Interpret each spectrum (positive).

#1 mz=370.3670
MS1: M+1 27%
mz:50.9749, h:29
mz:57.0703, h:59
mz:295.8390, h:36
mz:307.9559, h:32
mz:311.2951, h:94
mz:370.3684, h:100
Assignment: The ion is C23H48NO2+. RT 1775 s. Energy setting: 53.
Fragment ions: 57.0703 = C4H9+; 311.2951 = C20H39O2+ (C3H9N lost); 370.3684 = precursor

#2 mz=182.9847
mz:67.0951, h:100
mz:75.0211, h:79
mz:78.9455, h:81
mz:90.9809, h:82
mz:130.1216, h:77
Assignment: Unknown. RT 1859 s. Energy setting: 53.

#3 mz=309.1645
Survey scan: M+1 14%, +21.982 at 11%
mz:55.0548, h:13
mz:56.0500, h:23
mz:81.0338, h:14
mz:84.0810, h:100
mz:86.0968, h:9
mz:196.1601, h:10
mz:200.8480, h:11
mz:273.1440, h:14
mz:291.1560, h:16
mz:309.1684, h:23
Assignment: Likely formula C12H24N2O7 ([M+H]+, ion C12H25N2O7+). RT 1015 s. Energy setting: 53.
Fragment ions: 55.0548 = C4H7+; 56.0500 = C3H6N+; 81.0338 = C5H5O+; 84.0810 = C5H10N+; 86.0968 = C5H12N+; 291.1560 = C12H23N2O6+ (H2O lost); 309.1684 = precursor
Ranked candidates for C12H24N2O7 [M+H]+: fructosyl-lysine, NC(CCCCNCC(=O)C(O)C(O)C(O)CO)C(=O)O 30%; NCCCCC(NCC1(O)OC(CO)C(O)C1O)C(=O)O 5%; NCCCCC(NCC1(O)OCC(O)C(O)C1O)C(=O)O 3%; NCCCCC(NCC(=O)C(O)C(O)C(O)CO)C(=O)O 3%; other 59%

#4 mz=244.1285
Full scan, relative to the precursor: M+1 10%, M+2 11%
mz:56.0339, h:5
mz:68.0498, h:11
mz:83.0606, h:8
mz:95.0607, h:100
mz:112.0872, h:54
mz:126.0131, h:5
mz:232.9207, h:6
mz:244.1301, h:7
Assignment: Likely formula C10H17N3O4 ([M+H]+, ion C10H18N3O4+). RT 1044 s. Energy setting: 53.
Fragment ions: 68.0498 = C4H6N+; 83.0606 = C4H7N2+; 95.0607 = C5H7N2+; 112.0872 = C5H10N3+; 244.1301 = precursor

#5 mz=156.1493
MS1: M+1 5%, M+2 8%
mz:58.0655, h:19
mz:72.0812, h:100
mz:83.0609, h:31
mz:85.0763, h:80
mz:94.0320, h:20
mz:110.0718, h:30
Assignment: Likely formula C8H17N3 ([M+H]+, ion C8H18N3+). RT 1124 s. Energy setting: 53.
Fragment ions: 58.0655 = C3H8N+ (C5H10N2 lost); 72.0812 = C4H10N+ (C4H8N2 lost); 83.0609 = C4H7N2+ (C4H11N lost); 85.0763 = C4H9N2+ (C4H9N lost)

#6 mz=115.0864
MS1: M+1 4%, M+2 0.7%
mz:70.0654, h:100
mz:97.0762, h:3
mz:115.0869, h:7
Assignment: The ion is C5H11N2O+. Class: Carboxylic acids and derivatives. RT 1031 s. Energy setting: 53.
Fragment ions: 70.0654 = C4H8N+ (CH3NO lost); 115.0869 = precursor
Ranked candidates: 3-aminopiperidin-2-one, NC1CCCNC1=O as [M+H]+ 31%; Ornithine, NCCCC(N)C(=O)O as [M+H-H2O]+ 28%; prolinamide, NC(=O)C1CCCN1 as [M+H]+ 7%; other 34%

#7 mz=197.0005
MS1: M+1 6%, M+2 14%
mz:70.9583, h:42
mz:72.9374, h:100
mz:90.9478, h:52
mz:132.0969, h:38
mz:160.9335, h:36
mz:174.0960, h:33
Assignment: Unknown. RT 1264 s. Energy setting: 53.

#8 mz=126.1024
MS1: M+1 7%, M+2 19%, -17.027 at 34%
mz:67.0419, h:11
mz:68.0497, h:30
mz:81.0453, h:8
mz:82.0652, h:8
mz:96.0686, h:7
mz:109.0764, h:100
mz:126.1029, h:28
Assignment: The ion is C6H12N3+. Class: Organonitrogen compounds. RT 1123 s. Energy setting: 53.
Fragment ions: 68.0497 = C4H6N+ (C2H6N2 lost); 81.0453 = C4H5N2+ (C2H7N lost); 82.0652 = C5H8N+ (CH4N2 lost); 109.0764 = C6H9N2+ (NH3 lost); 126.1029 = precursor

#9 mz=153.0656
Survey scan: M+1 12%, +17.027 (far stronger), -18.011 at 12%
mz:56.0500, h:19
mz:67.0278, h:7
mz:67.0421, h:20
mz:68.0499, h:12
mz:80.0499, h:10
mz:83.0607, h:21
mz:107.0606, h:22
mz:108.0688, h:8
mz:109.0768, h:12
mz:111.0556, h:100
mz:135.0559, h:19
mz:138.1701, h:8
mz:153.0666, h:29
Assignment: The ion is C7H9N2O2+. RT 995 s. Energy setting: 53.
Fragment ions: 56.0500 = C3H6N+ (C4H3NO2 lost); 68.0499 = C4H6N+ (C3H3NO2 lost); 80.0499 = C5H6N+ (C2H3NO2 lost); 83.0607 = C4H7N2+ (C3H2O2 lost); 107.0606 = C6H7N2+ (CH2O2 lost); 109.0768 = C6H9N2+ (CO2 lost); 111.0556 = C5H7N2O+ (C2H2O lost); 135.0559 = C7H7N2O+ (H2O lost); 153.0666 = precursor

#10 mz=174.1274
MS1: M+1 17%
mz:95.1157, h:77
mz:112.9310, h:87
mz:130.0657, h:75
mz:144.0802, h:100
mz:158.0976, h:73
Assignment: The ion is C12H16N+. RT 1841 s. Energy setting: 53.
Fragment ions: 130.0657 = C9H8N+ (C3H8 lost); 144.0802 = C10H10N+ (C2H6 lost); 158.0976 = C11H12N+ (CH4 lost)
Ranked candidates for C12H15N [M+H]+: 1,3,3-trimethyl-2-methylideneindole, C=C1N(C)c2ccccc2C1(C)C 27%; 2,2,4-Trimethyl-1,2-dihydroquinoline, CC1=CC(C)(C)Nc2ccccc21 8%; other 65%

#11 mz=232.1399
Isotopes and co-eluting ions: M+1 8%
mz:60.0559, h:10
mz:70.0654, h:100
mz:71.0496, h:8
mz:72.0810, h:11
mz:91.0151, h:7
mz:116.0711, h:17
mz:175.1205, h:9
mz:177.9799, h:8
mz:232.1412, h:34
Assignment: Likely formula C8H17N5O3 ([M+H]+, ion C8H18N5O3+). Class: Carboxylic acids and derivatives. RT 1084 s. Energy setting: 53.
Fragment ions: 70.0654 = C4H8N+; 71.0496 = C4H7O+; 72.0810 = C4H10N+; 116.0711 = C5H10NO2+; 232.1412 = precursor

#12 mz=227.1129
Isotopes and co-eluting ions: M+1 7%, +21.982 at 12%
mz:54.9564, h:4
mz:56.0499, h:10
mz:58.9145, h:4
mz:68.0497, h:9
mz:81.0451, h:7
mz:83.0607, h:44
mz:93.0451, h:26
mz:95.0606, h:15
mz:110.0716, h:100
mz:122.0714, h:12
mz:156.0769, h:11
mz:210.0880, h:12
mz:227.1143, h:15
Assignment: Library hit: Carnosine; C9H14N4O3; [M+H]+; NCCC(=O)NC(Cc1cnc[nH]1)C(=O)O. No standard was run, so an isomer is possible. Belongs to Organic acids and derivatives / Peptidomimetics. RT 1011 s. Energy setting: 53.
Fragment ions: 56.0499 = C3H6N+; 68.0497 = C4H6N+; 81.0451 = C4H5N2+; 83.0607 = C4H7N2+; 93.0451 = C5H5N2+; 95.0606 = C5H7N2+; 110.0716 = C5H8N3+ histidine immonium; 122.0714 = C6H8N3+; 227.1143 = precursor

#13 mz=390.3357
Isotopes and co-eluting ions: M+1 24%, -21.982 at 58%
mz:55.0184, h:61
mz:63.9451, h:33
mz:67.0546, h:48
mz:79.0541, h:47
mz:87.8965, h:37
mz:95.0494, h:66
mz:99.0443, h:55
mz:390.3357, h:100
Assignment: The ion is C25H44NO2+. RT 1725 s. Energy setting: 53.
Fragment ions: 55.0184 = C3H3O+; 67.0546 = C5H7+; 79.0541 = C6H7+; 95.0494 = C6H7O+; 99.0443 = C5H7O2+; 390.3357 = precursor

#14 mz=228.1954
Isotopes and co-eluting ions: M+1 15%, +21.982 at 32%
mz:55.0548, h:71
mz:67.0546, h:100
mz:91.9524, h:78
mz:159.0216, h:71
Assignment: The ion is C13H26NO2+. RT 1884 s. Energy setting: 53.
Fragment ions: 55.0548 = C4H7+; 67.0546 = C5H7+

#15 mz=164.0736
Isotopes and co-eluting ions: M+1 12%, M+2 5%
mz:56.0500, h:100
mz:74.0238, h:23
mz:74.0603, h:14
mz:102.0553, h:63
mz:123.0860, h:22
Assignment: S-methylmethionine, C[S+](C)CCC(N)C(=O)O; C6H14NO2S, [M]+. No standard was run. Class: Carboxylic acids and derivatives. RT 1034 s. Energy setting: 53.
Fragment ions: 56.0500 = C3H6N+; 74.0238 = C2H4NO2+ (C4H10S lost); 74.0603 = C3H8NO+ (C3H6OS lost); 102.0553 = C4H8NO2+ (C2H6S lost)
Ranked candidates for C6H14NO2S [M]+: S-methylmethionine, C[S+](C)CCC(N)C(=O)O 92%; other 8%

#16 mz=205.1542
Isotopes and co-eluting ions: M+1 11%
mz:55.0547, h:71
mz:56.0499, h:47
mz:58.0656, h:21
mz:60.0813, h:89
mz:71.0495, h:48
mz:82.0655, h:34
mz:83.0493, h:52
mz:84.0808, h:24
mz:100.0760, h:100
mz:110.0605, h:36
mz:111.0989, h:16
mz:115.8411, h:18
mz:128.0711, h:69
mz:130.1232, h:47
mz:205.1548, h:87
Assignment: The ion is C9H21N2O3+. Class: Carboxylic acids and derivatives. RT 1024 s. Energy setting: 53.
Fragment ions: 55.0547 = C4H7+; 56.0499 = C3H6N+; 58.0656 = C3H8N+; 60.0813 = C3H10N+; 71.0495 = C4H7O+; 82.0655 = C5H8N+; 83.0493 = C5H7O+; 84.0808 = C5H10N+; 100.0760 = C5H10NO+; 110.0605 = C6H8NO+ (C3H13NO2 lost); 128.0711 = C6H10NO2+ (C3H11NO lost); 130.1232 = C7H16NO+ (C2H5NO2 lost); 205.1548 = precursor

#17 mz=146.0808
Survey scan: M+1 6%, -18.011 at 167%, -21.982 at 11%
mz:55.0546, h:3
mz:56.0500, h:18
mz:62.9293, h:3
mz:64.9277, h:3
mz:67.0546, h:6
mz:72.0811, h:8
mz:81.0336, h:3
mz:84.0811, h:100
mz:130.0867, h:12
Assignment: Level 3: related to the [M+H]+ ion of 1-acetylpiperidine-2-carboxylic acid, CC(=O)N1CCCCC1C(=O)O, with -C2H2 (-26.0157 Da). (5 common, 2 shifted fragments) That gives C6H11NO3 ([M+H]+). Likely change: C2H2 fewer. The link is tentative. RT 1021 s. Energy setting: 53.
Fragment ions: 55.0546 = C4H7+ (C2H5NO3 lost); 56.0500 = C3H6N+ (C3H6O3 lost); 67.0546 = C5H7+ (CH5NO3 lost); 84.0811 = C5H10N+ (CH2O3 lost)

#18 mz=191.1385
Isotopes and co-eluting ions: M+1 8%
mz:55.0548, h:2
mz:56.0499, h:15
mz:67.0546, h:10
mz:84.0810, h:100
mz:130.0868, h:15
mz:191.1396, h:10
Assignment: Likely formula C8H18N2O3 ([M+H]+, ion C8H19N2O3+). Class: Carboxylic acids and derivatives. RT 994 s. Energy setting: 53.
Fragment ions: 56.0499 = C3H6N+; 67.0546 = C5H7+; 84.0810 = C5H10N+; 130.0868 = C6H12NO2+ (C2H7NO lost); 191.1396 = precursor
Ranked candidates for C8H18N2O3 [M+H]+: 2-amino-6-(2-hydroxyethylamino)hexanoic acid, NC(CCCCNCCO)C(=O)O 23%; C[N+](C)([O-])CCCCC(N)C(=O)O (in silico) 3%; other 74%

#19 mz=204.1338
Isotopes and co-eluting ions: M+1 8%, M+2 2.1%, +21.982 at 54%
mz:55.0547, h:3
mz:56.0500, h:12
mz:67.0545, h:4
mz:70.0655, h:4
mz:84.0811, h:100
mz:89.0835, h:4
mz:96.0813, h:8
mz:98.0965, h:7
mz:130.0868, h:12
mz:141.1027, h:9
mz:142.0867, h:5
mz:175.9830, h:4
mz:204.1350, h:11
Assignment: Likely formula C8H17N3O3 ([M+H]+, ion C8H18N3O3+). RT 1031 s. Energy setting: 53.
Fragment ions: 56.0500 = C3H6N+; 67.0545 = C5H7+; 70.0655 = C4H8N+; 84.0811 = C5H10N+; 96.0813 = C6H10N+; 98.0965 = C6H12N+; 130.0868 = C6H12NO2+ (C2H6N2O lost); 141.1027 = C7H13N2O+ (CH5NO2 lost); 142.0867 = C7H12NO2+ (CH6N2O lost); 204.1350 = precursor
Ranked candidates for C8H17N3O3 [M+H]+: GK dipeptide, NCCCCC(NC(=O)CN)C(=O)O 30%; lysylglycine, NCCCCC(N)C(=O)NCC(=O)O 10%; other 60%

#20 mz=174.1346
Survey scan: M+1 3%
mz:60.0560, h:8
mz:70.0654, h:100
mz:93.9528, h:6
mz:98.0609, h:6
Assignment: Likely formula C6H15N5O ([M+H]+, ion C6H16N5O+). RT 1324 s. Energy setting: 53.
Fragment ions: 70.0654 = C4H8N+
Ranked candidates for C6H15N5O [M+H]+: 2-amino-5-carbamimidamidopentanimidic acid, N=C(N)NCCCC(N)C(N)=O 25%; other 75%

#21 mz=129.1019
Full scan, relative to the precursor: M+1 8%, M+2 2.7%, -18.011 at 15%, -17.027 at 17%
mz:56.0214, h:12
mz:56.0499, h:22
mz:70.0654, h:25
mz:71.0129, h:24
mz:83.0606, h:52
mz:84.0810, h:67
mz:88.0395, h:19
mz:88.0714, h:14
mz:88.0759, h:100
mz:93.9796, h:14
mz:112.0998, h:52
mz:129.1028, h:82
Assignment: The ion is C6H13N2O+. RT 1054 s. Energy setting: 53.
Fragment ions: 56.0499 = C3H6N+ (C3H7NO lost); 70.0654 = C4H8N+ (C2H5NO lost); 83.0606 = C4H7N2+ (C2H6O lost); 84.0810 = C5H10N+ (CH3NO lost); 88.0759 = C4H10NO+ (C2H3N lost); 129.1028 = precursor

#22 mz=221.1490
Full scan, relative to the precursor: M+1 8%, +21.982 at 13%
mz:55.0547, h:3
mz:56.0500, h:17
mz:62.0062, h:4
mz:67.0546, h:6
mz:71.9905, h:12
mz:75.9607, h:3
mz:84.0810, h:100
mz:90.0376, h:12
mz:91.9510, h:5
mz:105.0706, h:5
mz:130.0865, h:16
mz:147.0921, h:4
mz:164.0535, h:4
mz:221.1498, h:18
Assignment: Likely formula C9H20N2O4 ([M+H]+, ion C9H21N2O4+). Class: Carboxylic acids and derivatives. RT 1005 s. Energy setting: 53.
Fragment ions: 56.0500 = C3H6N+; 67.0546 = C5H7+; 84.0810 = C5H10N+; 105.0706 = C8H9+; 130.0865 = C6H12NO2+ (C3H9NO2 lost); 221.1498 = precursor
Ranked candidates for C9H20N2O4 [M+H]+: CC(NCCCCC(N)C(=O)O)C(O)O 30%; CC(NC(CCCCN)C(=O)O)C(O)O 11%; 2-amino-6-(2,3-dihydroxypropylamino)hexanoic acid, NC(CCCCNCC(O)CO)C(=O)O 4%; 6-amino-2-(2,3-dihydroxypropylamino)hexanoic acid, NCCCCC(NCC(O)CO)C(=O)O 3%; other 52%

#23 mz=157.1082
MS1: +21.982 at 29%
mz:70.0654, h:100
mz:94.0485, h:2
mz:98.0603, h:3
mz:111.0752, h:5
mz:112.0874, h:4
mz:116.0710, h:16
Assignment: The ion is C6H13N4O+. Class: Carboxylic acids and derivatives. RT 992 s. Energy setting: 53.
Fragment ions: 70.0654 = C4H8N+ (C2H5N3O lost); 112.0874 = C5H10N3+ (CH3NO lost)
Ranked candidates: Arginine, NC(N)=NCCCC(N)C(=O)O as [M+H-H2O]+ 30%; 1-carbamimidoylpyrrolidine-2-carboxamide, N=C(N)N1CCCC1C(N)=O as [M+H]+ 8%; 2-(2-oxopiperidin-3-yl)guanidine, NC(N)=NC1CCCNC1=O as [M+H]+ 6%; 3-amino-2-oxopiperidine-1-carboximidamide, N=C(N)N1CCCC(N)C1=O as [M+H]+ 5%; other 51%

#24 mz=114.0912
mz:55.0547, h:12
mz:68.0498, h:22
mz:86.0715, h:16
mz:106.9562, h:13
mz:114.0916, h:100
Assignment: The ion is C6H12NO+. RT 1377 s. Energy setting: 53.
Fragment ions: 55.0547 = C4H7+ (C2H5NO lost); 68.0498 = C4H6N+ (C2H6O lost); 114.0916 = precursor

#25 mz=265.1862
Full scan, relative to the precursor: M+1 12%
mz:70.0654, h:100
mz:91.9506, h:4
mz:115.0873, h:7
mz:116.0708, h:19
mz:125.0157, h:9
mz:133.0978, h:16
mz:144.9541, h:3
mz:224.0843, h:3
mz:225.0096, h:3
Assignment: The ion is C10H25N4O4+. Class: Carboxylic acids and derivatives. RT 1034 s. Energy setting: 53.
Fragment ions: 70.0654 = C4H8N+; 115.0873 = C5H11N2O+; 116.0708 = C5H10NO2+; 133.0978 = C5H13N2O2+
Ranked candidates for C5H12N2O2 [2M+H]+: Ornithine, NCCCC(N)C(=O)O 30%; other 70%

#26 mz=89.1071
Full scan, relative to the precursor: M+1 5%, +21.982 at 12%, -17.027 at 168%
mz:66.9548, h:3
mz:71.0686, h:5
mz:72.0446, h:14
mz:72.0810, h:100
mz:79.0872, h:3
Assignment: Putrescine, NCCCCN; C4H12N2, [M+H]+. No standard was run. RT 1278 s. Energy setting: 53.
Fragment ions: 72.0810 = C4H10N+ (NH3 lost)
Ranked candidates for C4H12N2 [M+H]+: Putrescine, NCCCCN 91%; other 9%

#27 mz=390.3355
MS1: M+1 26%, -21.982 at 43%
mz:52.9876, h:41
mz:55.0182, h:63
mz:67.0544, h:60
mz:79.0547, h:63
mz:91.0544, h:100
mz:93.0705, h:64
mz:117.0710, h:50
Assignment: The ion is C25H44NO2+. RT 1748 s. Energy setting: 53.
Fragment ions: 55.0182 = C3H3O+; 67.0544 = C5H7+; 79.0547 = C6H7+; 91.0544 = C7H7+; 93.0705 = C7H9+; 117.0710 = C9H9+

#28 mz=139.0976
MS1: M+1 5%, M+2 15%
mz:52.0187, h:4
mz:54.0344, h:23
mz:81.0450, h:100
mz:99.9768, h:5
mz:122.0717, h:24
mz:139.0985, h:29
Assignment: The ion is C6H11N4+. Class: Diazines. RT 1087 s. Energy setting: 53.
Fragment ions: 52.0187 = C3H2N+ (C3H9N3 lost); 54.0344 = C3H4N+ (C3H7N3 lost); 81.0450 = C4H5N2+ (C2H6N2 lost); 122.0717 = C6H8N3+ (NH3 lost); 139.0985 = precursor

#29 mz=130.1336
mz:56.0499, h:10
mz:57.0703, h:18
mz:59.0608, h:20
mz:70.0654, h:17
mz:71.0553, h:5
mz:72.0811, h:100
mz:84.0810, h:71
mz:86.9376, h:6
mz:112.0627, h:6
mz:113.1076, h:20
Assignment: Likely formula C6H15N3 ([M+H]+, ion C6H16N3+). Class: Organonitrogen compounds. RT 1120 s. Energy setting: 53.
Fragment ions: 56.0499 = C3H6N+ (C3H10N2 lost); 57.0703 = C4H9+ (C2H7N3 lost); 59.0608 = C2H7N2+ (C4H9N lost); 70.0654 = C4H8N+ (C2H8N2 lost); 72.0811 = C4H10N+ (C2H6N2 lost); 84.0810 = C5H10N+ (CH6N2 lost); 113.1076 = C6H13N2+ (NH3 lost)
Ranked candidates for C6H15N3 [M+H]+: N=CCNCCCCN (in silico) 20%; other 80%

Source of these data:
Organism or sample type: Rattus norvegicus
MS platform: Thermo Q Exactive Orbitrap
Preparation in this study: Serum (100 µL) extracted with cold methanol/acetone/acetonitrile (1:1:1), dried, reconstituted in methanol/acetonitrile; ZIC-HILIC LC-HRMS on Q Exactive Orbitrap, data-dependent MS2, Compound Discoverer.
Treatment: vehicle (saline)
Health: control (group housed)
Time: 3 weeks treatment
Material: serum
This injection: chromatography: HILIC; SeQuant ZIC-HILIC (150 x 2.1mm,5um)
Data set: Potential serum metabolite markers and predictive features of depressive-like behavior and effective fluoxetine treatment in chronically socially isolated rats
